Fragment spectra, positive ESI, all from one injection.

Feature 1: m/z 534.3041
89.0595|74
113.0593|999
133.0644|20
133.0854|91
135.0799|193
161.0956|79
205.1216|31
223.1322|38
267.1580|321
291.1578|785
Ion C29H44NO8+, likely [M+NH4]+ of C29H40O8; structure open. Likely class: Benzene and substituted derivatives. RT 297 s.
Fragment ions: 113.0593 = C6H9O2+ | 135.0799 = C9H11O+ | 161.0956 = C11H13O+ | 267.1580 = C15H23O4+ | 291.1578 = C17H23O4+
Structure candidates for C29H40O8 [M+NH4]+, most likely first: C=C(C)C(=O)OCCOCCOc1ccc(C(C)(C)c2ccc(OCCOCCOCCO)cc2)cc1 (in silico), p=21% | something else, p=79%

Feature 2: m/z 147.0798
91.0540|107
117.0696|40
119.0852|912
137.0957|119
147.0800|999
Ion formula C10H11O+; adduct and structure open. Likely class: Benzene and substituted derivatives. RT 299 s.
Fragment ions: 91.0540 = C7H7+ (C3H4O lost) | 117.0696 = C9H9+ (CH2O lost) | 119.0852 = C9H11+ (CO lost) | 147.0800 = C10H11O+ precursor

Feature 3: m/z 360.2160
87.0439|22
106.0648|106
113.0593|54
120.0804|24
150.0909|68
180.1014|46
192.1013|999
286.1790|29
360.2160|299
Ion formula C21H30NO4+; adduct and structure open. RT 302 s.
Fragment ions: 106.0648 = C7H8N+ | 113.0593 = C6H9O2+ | 150.0909 = C9H12NO+ | 180.1014 = C10H14NO2+ | 192.1013 = C11H14NO2+ | 360.2160 = C21H30NO4+ precursor

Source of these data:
Sample origin: Homo sapiens
Mass spectrometer: Q Exactive
Clinical group: no disease reported
Material: tooth powder
Method: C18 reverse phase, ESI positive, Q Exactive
Extract: methanol-water (1:1)
Project: phase2 1000 teeth
Accession: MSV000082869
